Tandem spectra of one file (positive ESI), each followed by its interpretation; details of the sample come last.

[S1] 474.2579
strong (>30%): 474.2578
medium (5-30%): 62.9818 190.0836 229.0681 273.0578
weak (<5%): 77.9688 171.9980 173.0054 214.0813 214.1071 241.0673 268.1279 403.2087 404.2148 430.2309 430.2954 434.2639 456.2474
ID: Unknown. Retention time: 9.4 min.

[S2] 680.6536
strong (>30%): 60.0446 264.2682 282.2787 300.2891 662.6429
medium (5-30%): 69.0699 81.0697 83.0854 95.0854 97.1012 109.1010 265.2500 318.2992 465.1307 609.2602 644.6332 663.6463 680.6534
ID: Ion C43H86NO4+, likely [M+H]+ of C43H85NO4; structure open. Estimated probability 0.94. Retention time: 9.5 min.
Peak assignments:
  60.0446 C2H6NO+
  69.0699 C5H9+
  81.0697 C6H9+
  83.0854 C6H11+
  95.0854 C7H11+
  97.1012 C7H13+
  109.1010 C8H13+
  264.2682 C18H34N+
  282.2787 C18H36NO+
  300.2891 C18H38NO2+
  318.2992 C18H40NO3+
  644.6332 C43H82NO2+ (loss of 2 H2O)
  662.6429 C43H84NO3+ (loss of H2O)
  680.6534 C43H86NO4+ (precursor)

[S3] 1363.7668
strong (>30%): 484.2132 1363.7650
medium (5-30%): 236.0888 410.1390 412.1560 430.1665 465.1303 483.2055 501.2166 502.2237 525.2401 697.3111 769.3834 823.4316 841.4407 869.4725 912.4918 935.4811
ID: Unassigned. Retention time: 9.6 min.

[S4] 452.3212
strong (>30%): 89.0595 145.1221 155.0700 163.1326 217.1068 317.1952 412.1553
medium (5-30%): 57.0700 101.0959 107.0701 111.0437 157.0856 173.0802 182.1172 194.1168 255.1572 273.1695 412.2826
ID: Ion formula C22H46NO8+; adduct and structure open. Estimated probability 1.00. Retention time: 9.8 min.
Peak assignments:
  57.0700 C4H9+
  89.0595 C4H9O2+
  101.0959 C6H13O+
  107.0701 C4H11O3+
  111.0437 C6H7O2+
  145.1221 C8H17O2+
  155.0700 C8H11O3+
  157.0856 C8H13O3+
  163.1326 C8H19O3+
  173.0802 C8H13O4+
  182.1172 C10H16NO2+
  194.1168 C11H16NO2+
  217.1068 C10H17O5+

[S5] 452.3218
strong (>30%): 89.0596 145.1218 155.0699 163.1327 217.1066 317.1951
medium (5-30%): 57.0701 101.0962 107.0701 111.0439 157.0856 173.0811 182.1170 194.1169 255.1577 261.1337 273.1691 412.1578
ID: Ion formula C22H46NO8+; adduct and structure open. Estimated probability 0.99. Retention time: 10.4 min.
Peak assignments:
  57.0701 C4H9+
  89.0596 C4H9O2+
  101.0962 C6H13O+
  107.0701 C4H11O3+
  111.0439 C6H7O2+
  145.1218 C8H17O2+
  155.0699 C8H11O3+
  157.0856 C8H13O3+
  163.1327 C8H19O3+
  173.0811 C8H13O4+
  182.1170 C10H16NO2+
  194.1169 C11H16NO2+
  217.1066 C10H17O5+

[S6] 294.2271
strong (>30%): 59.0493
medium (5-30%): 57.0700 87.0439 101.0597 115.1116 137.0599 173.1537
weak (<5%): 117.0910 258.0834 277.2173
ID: Ion C14H32NO5+, likely [M+NH4]+ of C14H28O5; structure open. Estimated probability 0.95. Retention time: 10.7 min.
Peak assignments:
  57.0700 C4H9+
  59.0493 C3H7O+
  87.0439 C4H7O2+
  101.0597 C5H9O2+
  115.1116 C7H15O+
  117.0910 C6H13O2+
  137.0599 C8H9O2+
  173.1537 C10H21O2+

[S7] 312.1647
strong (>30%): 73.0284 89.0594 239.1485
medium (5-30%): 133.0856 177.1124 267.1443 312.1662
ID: Ion C12H26NO8+, likely [M+NH4]+ of C12H22O8; structure open. Estimated probability 0.73. Retention time: 10.7 min.
Peak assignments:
  73.0284 C3H5O2+
  89.0594 C4H9O2+
  133.0856 C6H13O3+
  177.1124 C8H17O4+
  239.1485 C10H23O6+ (loss of C2H3NO2)
  267.1443 C11H23O7+ (loss of CH3NO)
  312.1662 C12H26NO8+ (precursor)
Possible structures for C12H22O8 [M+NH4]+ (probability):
  O=COCCOCCOCCOCCOCCOC=O (in silico), p=18%
  other, p=82%

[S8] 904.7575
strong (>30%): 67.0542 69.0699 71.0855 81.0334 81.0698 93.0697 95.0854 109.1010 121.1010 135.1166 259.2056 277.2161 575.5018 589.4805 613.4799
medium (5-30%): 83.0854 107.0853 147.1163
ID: Ion formula C55H102NO8+; adduct and structure open. Estimated probability 0.96. Retention time: 11.0 min.
Peak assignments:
  67.0542 C5H7+
  69.0699 C5H9+
  71.0855 C5H11+
  81.0334 C5H5O+
  81.0698 C6H9+
  83.0854 C6H11+
  93.0697 C7H9+
  95.0854 C7H11+
  107.0853 C8H11+
  109.1010 C8H13+
  121.1010 C9H13+
  135.1166 C10H15+
  147.1163 C11H15+
  259.2056 C18H27O+
  277.2161 C18H29O2+
  575.5018 C37H67O4+
  589.4805 C37H65O5+

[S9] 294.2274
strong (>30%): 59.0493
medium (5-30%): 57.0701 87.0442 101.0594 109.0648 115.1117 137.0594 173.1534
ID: Ion C14H32NO5+, likely [M+NH4]+ of C14H28O5; structure open. Estimated probability 0.95. Retention time: 11.1 min.
Peak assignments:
  57.0701 C4H9+
  59.0493 C3H7O+
  87.0442 C4H7O2+
  101.0594 C5H9O2+
  109.0648 C7H9O+
  115.1117 C7H15O+
  137.0594 C8H9O2+
  173.1534 C10H21O2+

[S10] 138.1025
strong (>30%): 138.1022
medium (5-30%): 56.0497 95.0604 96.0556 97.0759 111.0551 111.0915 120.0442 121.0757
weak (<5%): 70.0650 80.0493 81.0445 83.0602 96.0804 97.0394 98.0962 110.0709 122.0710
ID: Ion formula C7H12N3+; adduct and structure open. Estimated probability 1.00. Retention time: 11.3 min.
Peak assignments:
  56.0497 C3H6N+ (loss of C4H6N2)
  70.0650 C4H8N+ (loss of C3H4N2)
  80.0493 C5H6N+ (loss of C2H6N2)
  81.0445 C4H5N2+ (loss of C3H7N)
  83.0602 C4H7N2+ (loss of C3H5N)
  95.0604 C5H7N2+ (loss of C2H5N)
  96.0556 C4H6N3+ (loss of C3H6)
  96.0804 C6H10N+ (loss of CH2N2)
  97.0759 C5H9N2+ (loss of C2H3N)
  98.0962 C6H12N+ (loss of CN2)
  110.0709 C5H8N3+ (loss of C2H4)
  111.0915 C6H11N2+ (loss of HCN)
  121.0757 C7H9N2+ (loss of NH3)
  122.0710 C6H8N3+ (loss of CH4)
  138.1022 C7H12N3+ (precursor)

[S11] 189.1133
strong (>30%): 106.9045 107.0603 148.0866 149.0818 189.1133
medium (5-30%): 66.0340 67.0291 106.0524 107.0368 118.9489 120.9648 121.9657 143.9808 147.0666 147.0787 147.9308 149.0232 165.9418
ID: Ion formula C10H13N4+; adduct and structure open. Estimated probability 0.93. Retention time: 11.3 min.
Peak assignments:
  66.0340 C4H4N+
  67.0291 C3H3N2+
  106.0524 C6H6N2+•
  107.0603 C6H7N2+ (loss of C4H6N2)
  147.0666 C7H7N4+ (loss of C3H6)
  148.0866 C8H10N3+ (loss of C2H3N)
  149.0818 C7H9N4+ (loss of C3H4)
  189.1133 C10H13N4+ (precursor)

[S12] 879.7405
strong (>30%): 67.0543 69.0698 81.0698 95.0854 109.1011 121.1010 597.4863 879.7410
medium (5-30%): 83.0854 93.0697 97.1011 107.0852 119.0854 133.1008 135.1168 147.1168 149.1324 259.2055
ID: Ion C57H99O6+, likely [M+H]+ of C57H98O6; structure open. Estimated probability 0.93. Retention time: 11.4 min.
Peak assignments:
  67.0543 C5H7+
  69.0698 C5H9+
  81.0698 C6H9+
  83.0854 C6H11+
  93.0697 C7H9+
  95.0854 C7H11+
  97.1011 C7H13+
  107.0852 C8H11+
  109.1011 C8H13+
  119.0854 C9H11+
  121.1010 C9H13+
  133.1008 C10H13+
  135.1168 C10H15+
  147.1168 C11H15+
  149.1324 C11H17+
  259.2055 C18H27O+
  597.4863 C39H65O4+
  879.7410 C57H99O6+ (precursor)

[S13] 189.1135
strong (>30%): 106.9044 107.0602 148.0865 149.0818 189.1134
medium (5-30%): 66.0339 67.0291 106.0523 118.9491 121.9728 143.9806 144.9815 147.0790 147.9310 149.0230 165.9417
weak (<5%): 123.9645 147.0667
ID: Ion formula C10H13N4+; adduct and structure open. Estimated probability 0.97. Retention time: 11.7 min.
Peak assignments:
  66.0339 C4H4N+
  67.0291 C3H3N2+
  107.0602 C6H7N2+ (loss of C4H6N2)
  147.0667 C7H7N4+ (loss of C3H6)
  148.0865 C8H10N3+ (loss of C2H3N)
  149.0818 C7H9N4+ (loss of C3H4)
  189.1134 C10H13N4+ (precursor)

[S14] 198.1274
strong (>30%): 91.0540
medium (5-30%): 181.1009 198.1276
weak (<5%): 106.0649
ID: Ion formula C14H16N+; adduct and structure open. Estimated probability 1.00. Retention time: 12.1 min.
Peak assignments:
  91.0540 C7H7+
  106.0649 C7H8N+ (loss of C7H8)
  181.1009 C14H13+ (loss of NH3)
  198.1276 C14H16N+ (precursor)

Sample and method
Mass spectrometer: Q Exactive
This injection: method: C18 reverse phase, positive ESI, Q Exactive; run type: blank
Project: Chemical and Genetic Fungal Diversity
Keywords: LCMS, ALTERNARIA
